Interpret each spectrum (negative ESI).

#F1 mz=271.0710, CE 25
271.0727 : 0.11 = C12H12N2NaO4- (precursor)
225.0649 : 0.30 = C11H10N2NaO2- loss of CH2O2
203.0828 : 1.00 = C11H11N2O2- loss of CHNaO2
89.0236 : 0.08
-> Ion formula C12H12N2NaO4-; adduct and structure open. Another ion of the same compound would help confirm this. (p = 0.96). RT 0.9 min.

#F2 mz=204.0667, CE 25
204.0668 : 1.00 = C11H10NO3- (precursor)
187.0592 : 0.02
186.0560 : 0.14 = C11H8NO2- loss of H2O
168.0667 : 0.04
160.0960 : 0.07
158.0610 : 0.27 = C10H8NO- loss of CH2O2
144.0450 : 0.02 = C9H6NO- loss of C2H4O2
143.0692 : 0.04
142.0656 : 0.05
130.0657 : 0.01 = C9H8N- loss of C2H2O3
118.0505 : 0.03
117.0534 : 0.12
116.0499 : 0.10 = C8H6N- loss of C3H4O3
-> Ion formula C11H10NO3-; adduct and structure open. (p = 0.92). RT 0.9 min.

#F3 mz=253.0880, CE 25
253.0878 : 1.00 = C16H13O3- (precursor)
235.0767 : 0.10 = C16H11O2- loss of H2O
215.0327 : 0.05
209.0987 : 0.03 = C15H13O- loss of CO2
175.0405 : 0.05 = C10H7O3- loss of C6H6
159.0447 : 0.04 = C10H7O2- loss of C6H6O
93.0339 : 0.18 = C6H5O-
-> Likely formula C16H14O3 ([M-H]-, ion C16H13O3-). (p = 0.99). RT 0.9 min.

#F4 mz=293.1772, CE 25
293.1772 : 0.28 = C17H25O4- (precursor)
249.1871 : 0.05 = C16H25O2- loss of CO2
236.1061 : 1.00 = C13H16O4-•
221.1552 : 0.71 = C14H21O2- loss of C3H4O2
220.1476 : 0.16 = C14H20O2-•
193.1606 : 0.12 = C13H21O-
157.0116 : 0.25
112.9852 : 0.05
89.0236 : 0.26
-> Likely formula C17H26O4 ([M-H]-, ion C17H25O4-). (p = 0.97). RT 1.1 min.

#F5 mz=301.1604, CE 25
301.1601 : 0.10 = C14H25N2O3S- (precursor)
267.1722 : 1.00 = C14H23N2O3- loss of H2S
255.1721 : 0.30 = C13H23N2O3- loss of CH2S
223.1820 : 0.73 = C13H23N2O- loss of CH2O2S
174.9559 : 0.05
164.9270 : 0.45
-> Likely formula C14H26N2O3S ([M-H]-, ion C14H25N2O3S-). (p = 0.96). RT 1.1 min.
Ranked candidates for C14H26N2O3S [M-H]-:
2-[(2-octyl-1,3-thiazolidine-4-carbonyl)amino]acetic acid, CCCCCCCCC1NC(C(=O)NCC(=O)O)CS1, p=0.10
not listed, p=0.90

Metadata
Organism: Homo sapiens
Acquired on: ABI Sciex 6600 TripleTOF
Preparation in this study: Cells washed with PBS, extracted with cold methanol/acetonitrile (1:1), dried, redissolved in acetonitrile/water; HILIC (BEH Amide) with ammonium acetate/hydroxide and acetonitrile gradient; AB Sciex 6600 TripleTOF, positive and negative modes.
Genotype: wild type
Strain: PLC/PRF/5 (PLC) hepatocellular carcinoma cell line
Material: Cultured cells
Sample: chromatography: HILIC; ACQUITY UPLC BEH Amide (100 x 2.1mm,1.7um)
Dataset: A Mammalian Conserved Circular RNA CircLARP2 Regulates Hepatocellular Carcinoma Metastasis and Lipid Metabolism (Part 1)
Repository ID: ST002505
